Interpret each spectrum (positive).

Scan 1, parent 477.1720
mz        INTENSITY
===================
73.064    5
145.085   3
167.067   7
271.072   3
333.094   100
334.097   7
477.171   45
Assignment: Ion formula C22H30NaO10+; adduct and structure open. Elutes at 17.6 min.
Assigned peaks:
- 477.171: C22H30NaO10+ precursor
- 333.094: C15H18NaO7+
- 167.067: C7H12NaO3+
- 73.064: C4H9O+

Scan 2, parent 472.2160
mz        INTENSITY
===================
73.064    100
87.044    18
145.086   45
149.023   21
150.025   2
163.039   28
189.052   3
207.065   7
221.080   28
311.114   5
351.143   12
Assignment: Likely formula C22H30O10 ([M+NH4]+, ion C22H34NO10+). Elutes at 17.6 min.
Assigned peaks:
- 351.143: C18H23O7+
- 221.080: C12H13O4+
- 207.065: C11H11O4+
- 163.039: C9H7O3+
- 149.023: C8H5O3+
- 145.086: C7H13O3+
- 87.044: C4H7O2+
- 73.064: C4H9O+

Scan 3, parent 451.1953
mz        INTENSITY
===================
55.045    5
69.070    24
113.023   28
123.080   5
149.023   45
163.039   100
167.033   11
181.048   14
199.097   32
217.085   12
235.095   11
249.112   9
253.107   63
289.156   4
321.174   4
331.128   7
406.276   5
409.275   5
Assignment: Ion formula C23H31O9+; adduct and structure open. Elutes at 18.0 min.
Assigned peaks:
- 253.107: C13H17O5+
- 249.112: C14H17O4+
- 235.095: C13H15O4+
- 217.085: C13H13O3+
- 199.097: C10H15O4+
- 181.048: C9H9O4+
- 167.033: C8H7O4+
- 163.039: C9H7O3+
- 149.023: C8H5O3+
- 123.080: C8H11O+
- 113.023: C5H5O3+
- 69.070: C5H9+

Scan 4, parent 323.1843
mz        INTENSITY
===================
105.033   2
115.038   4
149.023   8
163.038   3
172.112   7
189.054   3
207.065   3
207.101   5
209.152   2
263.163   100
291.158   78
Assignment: Likely formula C18H26O5 ([M+H]+, ion C18H27O5+). Elutes at 18.0 min.
Assigned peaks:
- 291.158: C17H23O4+ loss of CH4O
- 263.163: C16H23O3+ loss of C2H4O2
- 207.101: C12H15O3+
- 149.023: C8H5O3+
- 115.038: C5H7O3+

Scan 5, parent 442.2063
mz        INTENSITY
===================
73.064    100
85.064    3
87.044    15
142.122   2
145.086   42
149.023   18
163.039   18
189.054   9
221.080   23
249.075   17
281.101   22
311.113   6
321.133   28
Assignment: Likely formula C21H28O9 ([M+NH4]+, ion C21H32NO9+). Elutes at 18.1 min.
Assigned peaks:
- 321.133: C17H21O6+
- 311.113: C15H19O7+
- 281.101: C14H17O6+
- 249.075: C13H13O5+
- 221.080: C12H13O4+
- 189.054: C11H9O3+
- 163.039: C9H7O3+
- 149.023: C8H5O3+
- 145.086: C7H13O3+
- 87.044: C4H7O2+
- 73.064: C4H9O+

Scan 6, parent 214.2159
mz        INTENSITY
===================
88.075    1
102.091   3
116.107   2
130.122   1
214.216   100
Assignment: Likely formula C13H27NO ([M+H]+, ion C13H28NO+). Class: Fatty Acyls. Elutes at 18.3 min.
Ranked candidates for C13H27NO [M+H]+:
- N-methyldodecanamide, CCCCCCCCCCCC(=O)NC, p=0.13
- Tridecanamide, CCCCCCCCCCCCC(N)=O, p=0.06
- none of these, p=0.81
Assigned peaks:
- 214.216: C13H28NO+ precursor
- 130.122: C7H16NO+ loss of C6H12
- 116.107: C6H14NO+ loss of C7H14
- 102.091: C5H12NO+
- 88.075: C4H10NO+

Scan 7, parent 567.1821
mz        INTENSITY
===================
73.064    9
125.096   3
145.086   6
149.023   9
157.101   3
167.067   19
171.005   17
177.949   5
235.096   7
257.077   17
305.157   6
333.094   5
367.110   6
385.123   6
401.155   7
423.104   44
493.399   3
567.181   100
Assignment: Likely formula C28H32O11 ([M+Na]+, ion C28H32NaO11+). Elutes at 18.4 min.
Assigned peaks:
- 567.181: C28H32NaO11+ precursor
- 423.104: C21H20NaO8+
- 401.155: C20H26NaO7+
- 333.094: C15H18NaO7+
- 257.077: C13H14NaO4+
- 235.096: C13H15O4+
- 167.067: C7H12NaO3+
- 157.101: C12H13+
- 149.023: C8H5O3+
- 145.086: C7H13O3+
- 125.096: C8H13O+
- 73.064: C4H9O+

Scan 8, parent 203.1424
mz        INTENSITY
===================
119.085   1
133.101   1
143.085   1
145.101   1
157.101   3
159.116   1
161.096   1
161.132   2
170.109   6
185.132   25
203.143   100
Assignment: Ion formula C14H19O+; adduct and structure open. Elutes at 18.4 min.
Assigned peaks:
- 203.143: C14H19O+ precursor
- 185.132: C14H17+ loss of H2O
- 170.109: C13H14+•
- 161.132: C12H17+ loss of C2H2O
- 157.101: C12H13+ loss of C2H6O
- 119.085: C9H11+ loss of C5H8O

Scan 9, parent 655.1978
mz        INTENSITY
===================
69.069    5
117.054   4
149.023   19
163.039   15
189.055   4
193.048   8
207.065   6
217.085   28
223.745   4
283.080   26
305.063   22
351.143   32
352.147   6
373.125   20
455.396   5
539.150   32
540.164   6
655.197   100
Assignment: Likely formula C31H36O14 ([M+Na]+, ion C31H36NaO14+). Elutes at 18.5 min.
Assigned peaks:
- 655.197: C31H36NaO14+ precursor
- 539.150: C26H28NaO11+
- 373.125: C18H22NaO7+
- 351.143: C18H23O7+
- 305.063: C13H14NaO7+
- 283.080: C13H15O7+
- 217.085: C13H13O3+
- 207.065: C11H11O4+
- 193.048: C10H9O4+
- 189.055: C11H9O3+
- 163.039: C9H7O3+
- 149.023: C8H5O3+
- 117.054: C5H9O3+
- 69.069: C5H9+

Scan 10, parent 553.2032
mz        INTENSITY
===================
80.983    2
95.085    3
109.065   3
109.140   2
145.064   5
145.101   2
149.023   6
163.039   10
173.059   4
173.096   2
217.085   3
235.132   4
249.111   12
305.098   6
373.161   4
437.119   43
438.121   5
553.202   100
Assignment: Likely formula C28H34O10 ([M+Na]+, ion C28H34NaO10+). Elutes at 18.7 min.
Assigned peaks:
- 553.202: C28H34NaO10+ precursor
- 437.119: C22H22NaO8+
- 373.161: C19H26NaO6+
- 305.098: C14H18NaO6+
- 249.111: C14H17O4+
- 235.132: C14H19O3+
- 217.085: C13H13O3+
- 173.096: C12H13O+
- 173.059: C11H9O2+
- 163.039: C9H7O3+
- 149.023: C8H5O3+
- 145.101: C11H13+
- 145.064: C10H9O+
- 109.065: C7H9O+
- 95.085: C7H11+

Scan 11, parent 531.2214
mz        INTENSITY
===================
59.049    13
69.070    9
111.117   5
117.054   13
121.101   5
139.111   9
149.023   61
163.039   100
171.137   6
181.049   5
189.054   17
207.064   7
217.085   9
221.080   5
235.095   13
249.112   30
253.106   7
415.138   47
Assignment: Ion formula C28H35O10+; adduct and structure open. Elutes at 18.7 min.
Assigned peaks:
- 415.138: C22H23O8+
- 253.106: C13H17O5+
- 249.112: C14H17O4+
- 235.095: C13H15O4+
- 221.080: C12H13O4+
- 217.085: C13H13O3+
- 207.064: C11H11O4+
- 189.054: C11H9O3+
- 181.049: C9H9O4+
- 171.137: C10H19O2+
- 163.039: C9H7O3+
- 149.023: C8H5O3+
- 139.111: C9H15O+
- 121.101: C9H13+
- 117.054: C5H9O3+
- 111.117: C8H15+
- 69.070: C5H9+
- 59.049: C3H7O+

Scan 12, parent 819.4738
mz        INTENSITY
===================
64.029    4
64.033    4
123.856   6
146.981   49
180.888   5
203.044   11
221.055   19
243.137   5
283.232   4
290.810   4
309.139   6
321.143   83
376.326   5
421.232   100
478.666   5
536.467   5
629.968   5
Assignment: Ion formula C36H78NaO14P2+; adduct and structure open. Elutes at 18.9 min.
Assigned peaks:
- 421.232: C18H39NaO7P+
- 321.143: C12H27NaO6P+
- 243.137: C16H19O2+
- 221.055: C6H15NaO5P+

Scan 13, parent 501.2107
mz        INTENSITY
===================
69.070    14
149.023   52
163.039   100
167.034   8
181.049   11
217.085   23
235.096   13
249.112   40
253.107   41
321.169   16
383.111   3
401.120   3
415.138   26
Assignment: Best ion formula, uncertain: C27H33O9+. Elutes at 19.0 min.
Assigned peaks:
- 415.138: C22H23O8+ loss of C5H10O
- 321.169: C18H25O5+
- 253.107: C13H17O5+
- 249.112: C14H17O4+
- 235.096: C13H15O4+
- 217.085: C13H13O3+
- 181.049: C9H9O4+
- 167.034: C8H7O4+
- 163.039: C9H7O3+
- 149.023: C8H5O3+
- 69.070: C5H9+

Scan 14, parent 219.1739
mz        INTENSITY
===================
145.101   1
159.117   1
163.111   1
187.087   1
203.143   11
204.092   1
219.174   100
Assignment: Ion formula C15H23O+; adduct and structure open. Elutes at 19.2 min.
Ranked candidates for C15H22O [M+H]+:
- 2-[1-methyl-2,4-bis(prop-1-en-2-yl)cyclohexyl]ethenone, C=C(C)C1CCC(C)(C=C=O)C(C(=C)C)C1, p=0.20
- CC=CC1CC=C2C(CCC(C)C2C=O)C1, p=0.09
- 1-(3-methylbuta-1,3-dien-2-yloxy)adamantane, C=C(C)C(=C)OC12CC3CC(CC(C3)C1)C2, p=0.05
- C=C(C)C1C2CC(C)(C2=O)C2CCC(C)C12, p=0.05
- 3,3-dimethyl-1-(4-propan-2-ylphenyl)butan-1-one, CC(C)c1ccc(C(=O)CC(C)(C)C)cc1, p=0.04
- none of these, p=0.57
Assigned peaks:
- 219.174: C15H23O+ precursor
- 203.143: C14H19O+ loss of CH4
- 163.111: C11H15O+ loss of C4H8
- 159.117: C12H15+ loss of C3H8O
- 145.101: C11H13+ loss of C4H10O

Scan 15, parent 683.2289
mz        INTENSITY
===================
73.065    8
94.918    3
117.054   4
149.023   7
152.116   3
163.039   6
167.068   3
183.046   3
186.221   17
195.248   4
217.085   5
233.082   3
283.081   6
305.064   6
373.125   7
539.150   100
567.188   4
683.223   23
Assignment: Likely formula C33H40O14 ([M+Na]+, ion C33H40NaO14+). Elutes at 19.3 min.
Assigned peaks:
- 683.223: C33H40NaO14+ precursor
- 539.150: C26H28NaO11+
- 373.125: C18H22NaO7+
- 305.064: C15H13O7+
- 283.081: C13H15O7+
- 217.085: C13H13O3+
- 163.039: C9H7O3+
- 149.023: C8H5O3+
- 73.065: C4H9O+

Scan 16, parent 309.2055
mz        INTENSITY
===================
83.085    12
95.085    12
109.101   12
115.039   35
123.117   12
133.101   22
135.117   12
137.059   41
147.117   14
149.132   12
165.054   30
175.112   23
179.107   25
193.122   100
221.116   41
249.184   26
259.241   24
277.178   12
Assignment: Ion formula C18H29O4+; adduct and structure open. Elutes at 19.3 min.
Assigned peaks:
- 277.178: C17H25O3+ loss of CH4O
- 249.184: C16H25O2+ loss of C2H4O2
- 221.116: C13H17O3+ loss of C5H12O
- 193.122: C12H17O2+
- 179.107: C11H15O2+
- 175.112: C12H15O+
- 165.054: C9H9O3+
- 149.132: C11H17+
- 147.117: C11H15+
- 137.059: C8H9O2+
- 135.117: C10H15+
- 133.101: C10H13+
- 123.117: C9H15+
- 115.039: C5H7O3+
- 109.101: C8H13+
- 95.085: C7H11+
- 83.085: C6H11+

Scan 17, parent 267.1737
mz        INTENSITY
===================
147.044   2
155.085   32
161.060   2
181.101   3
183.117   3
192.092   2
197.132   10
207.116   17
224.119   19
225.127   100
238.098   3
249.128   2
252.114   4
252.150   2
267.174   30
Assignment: Ion formula C19H23O+; adduct and structure open. Elutes at 19.4 min.
Assigned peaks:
- 267.174: C19H23O+ precursor
- 225.127: C16H17O+ loss of C3H6
- 224.119: C16H16O+•
- 207.116: C16H15+ loss of C3H8O
- 197.132: C15H17+ loss of C4H6O
- 155.085: C12H11+

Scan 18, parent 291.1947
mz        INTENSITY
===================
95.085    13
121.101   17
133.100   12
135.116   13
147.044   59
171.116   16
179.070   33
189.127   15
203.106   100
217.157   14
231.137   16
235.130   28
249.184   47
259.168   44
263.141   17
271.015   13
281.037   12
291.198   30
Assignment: Likely formula C18H26O3 ([M+H]+, ion C18H27O3+). Elutes at 19.8 min.
Ranked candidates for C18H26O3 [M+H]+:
- COC(=O)C=Cc1cc(C(C)(C)C)c(O)c(C(C)(C)C)c1, p=0.26
- COC(=O)C=Cc1cc(C(C)(C)C)cc(C(C)(C)C)c1O, p=0.03
- none of these, p=0.71
Assigned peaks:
- 291.198: C18H27O3+ precursor
- 259.168: C17H23O2+ loss of CH4O
- 249.184: C16H25O2+ loss of C2H2O
- 231.137: C15H19O2+ loss of C3H8O
- 203.106: C13H15O2+ loss of C5H12O
- 189.127: C13H17O+
- 179.070: C10H11O3+
- 171.116: C13H15+
- 147.044: C9H7O2+
- 135.116: C10H15+
- 133.100: C10H13+
- 121.101: C9H13+
- 95.085: C7H11+

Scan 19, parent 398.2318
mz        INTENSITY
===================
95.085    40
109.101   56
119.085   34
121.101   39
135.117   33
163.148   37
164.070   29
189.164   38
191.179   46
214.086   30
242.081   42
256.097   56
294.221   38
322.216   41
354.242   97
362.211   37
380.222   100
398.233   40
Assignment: Ion formula C24H32NO4+; adduct and structure open. Elutes at 20.1 min.
Assigned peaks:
- 398.233: C24H32NO4+ precursor
- 380.222: C24H30NO3+ loss of H2O
- 362.211: C24H28NO2+ loss of 2 H2O
- 354.242: C23H32NO2+ loss of CO2
- 322.216: C22H28NO+ loss of C2H4O3
- 294.221: C21H28N+
- 256.097: C15H14NO3+
- 242.081: C14H12NO3+
- 214.086: C13H12NO2+
- 191.179: C14H23+
- 189.164: C14H21+
- 164.070: C9H10NO2+
- 163.148: C12H19+
- 135.117: C10H15+
- 121.101: C9H13+
- 119.085: C9H11+
- 109.101: C8H13+
- 95.085: C7H11+

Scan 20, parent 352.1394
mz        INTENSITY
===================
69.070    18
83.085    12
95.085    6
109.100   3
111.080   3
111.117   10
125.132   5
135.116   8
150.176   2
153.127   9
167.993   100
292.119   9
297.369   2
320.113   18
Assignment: Likely formula C18H25NO2S2 ([M+H]+, ion C18H26NO2S2+). Elutes at 20.6 min.
Ranked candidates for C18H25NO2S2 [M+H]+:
- COC(=O)CCCCCCCCCSc1nc2ccccc2s1 (in silico), p=0.18
- none of these, p=0.82
Assigned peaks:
- 320.113: C17H22NOS2+ loss of CH4O
- 292.119: C16H22NS2+ loss of C2H4O2
- 167.993: C7H6NS2+
- 153.127: C10H17O+
- 135.116: C10H15+
- 125.132: C9H17+
- 111.117: C8H15+
- 95.085: C7H11+
- 83.085: C6H11+
- 69.070: C5H9+

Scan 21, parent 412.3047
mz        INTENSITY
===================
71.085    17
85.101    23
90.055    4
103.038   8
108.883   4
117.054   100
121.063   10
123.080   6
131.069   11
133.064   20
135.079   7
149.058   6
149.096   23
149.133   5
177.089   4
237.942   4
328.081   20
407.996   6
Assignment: Likely formula C23H38O5 ([M+NH4]+, ion C23H42NO5+). Elutes at 20.8 min.
Assigned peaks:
- 149.133: C11H17+
- 149.096: C10H13O+
- 149.058: C9H9O2+
- 135.079: C9H11O+
- 133.064: C9H9O+
- 123.080: C8H11O+
- 117.054: C5H9O3+
- 85.101: C6H13+
- 71.085: C5H11+

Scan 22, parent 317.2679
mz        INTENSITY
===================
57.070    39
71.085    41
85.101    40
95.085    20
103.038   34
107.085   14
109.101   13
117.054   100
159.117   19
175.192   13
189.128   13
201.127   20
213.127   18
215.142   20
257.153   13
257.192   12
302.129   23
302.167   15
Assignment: Likely formula C18H36O4 ([M+H]+, ion C18H37O4+). Elutes at 20.8 min.
Assigned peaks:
- 159.117: C12H15+
- 117.054: C5H9O3+
- 109.101: C8H13+
- 107.085: C8H11+
- 103.038: C4H7O3+
- 95.085: C7H11+
- 85.101: C6H13+
- 71.085: C5H11+
- 57.070: C4H9+

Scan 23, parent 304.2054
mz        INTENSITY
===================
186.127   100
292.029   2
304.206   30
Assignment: Ion formula C22H26N+; adduct and structure open. Elutes at 21.0 min.
Assigned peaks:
- 304.206: C22H26N+ precursor
- 186.127: C13H16N+

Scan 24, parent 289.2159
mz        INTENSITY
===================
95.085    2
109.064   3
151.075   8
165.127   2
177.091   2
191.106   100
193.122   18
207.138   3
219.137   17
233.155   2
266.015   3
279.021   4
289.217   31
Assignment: Ion formula C19H29O2+; adduct and structure open. Elutes at 21.4 min.
Assigned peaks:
- 289.217: C19H29O2+ precursor
- 219.137: C14H19O2+ loss of C5H10
- 193.122: C12H17O2+ loss of C7H12
- 191.106: C12H15O2+ loss of C7H14
- 151.075: C9H11O2+

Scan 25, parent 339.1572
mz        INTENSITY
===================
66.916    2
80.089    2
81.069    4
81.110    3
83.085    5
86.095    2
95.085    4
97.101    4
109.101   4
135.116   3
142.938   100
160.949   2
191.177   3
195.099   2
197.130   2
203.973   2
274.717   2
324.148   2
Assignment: No confident match or formula. Elutes at 21.5 min.

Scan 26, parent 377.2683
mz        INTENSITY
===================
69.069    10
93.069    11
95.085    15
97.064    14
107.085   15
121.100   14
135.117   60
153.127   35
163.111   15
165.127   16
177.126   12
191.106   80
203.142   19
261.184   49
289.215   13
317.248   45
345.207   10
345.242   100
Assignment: Likely formula C23H36O4 ([M+H]+, ion C23H37O4+). Elutes at 21.5 min.
Assigned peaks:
- 345.242: C22H33O3+ loss of CH4O
- 289.215: C19H29O2+ loss of C4H8O2
- 261.184: C17H25O2+
- 203.142: C14H19O+
- 191.106: C12H15O2+
- 177.126: C12H17O+
- 165.127: C11H17O+
- 163.111: C11H15O+
- 153.127: C10H17O+
- 135.117: C10H15+
- 121.100: C9H13+
- 107.085: C8H11+
- 97.064: C6H9O+
- 95.085: C7H11+
- 93.069: C7H9+
- 69.069: C5H9+

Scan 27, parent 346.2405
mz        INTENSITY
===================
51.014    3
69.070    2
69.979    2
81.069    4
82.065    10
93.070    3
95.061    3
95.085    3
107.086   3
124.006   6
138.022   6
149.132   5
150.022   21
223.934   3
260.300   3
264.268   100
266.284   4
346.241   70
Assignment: Ion formula C18H36NO3S+; adduct and structure open. Elutes at 22.4 min.
Assigned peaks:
- 346.241: C18H36NO3S+ precursor
- 264.268: C18H34N+ loss of H2O3S
- 150.022: C4H8NO3S+
- 149.132: C11H17+
- 138.022: C3H8NO3S+
- 124.006: C2H6NO3S+
- 82.065: C5H8N+
- 81.069: C6H9+

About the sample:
Source given for the study: environmental samples
Mass spectrometer: Q Exactive
Preparation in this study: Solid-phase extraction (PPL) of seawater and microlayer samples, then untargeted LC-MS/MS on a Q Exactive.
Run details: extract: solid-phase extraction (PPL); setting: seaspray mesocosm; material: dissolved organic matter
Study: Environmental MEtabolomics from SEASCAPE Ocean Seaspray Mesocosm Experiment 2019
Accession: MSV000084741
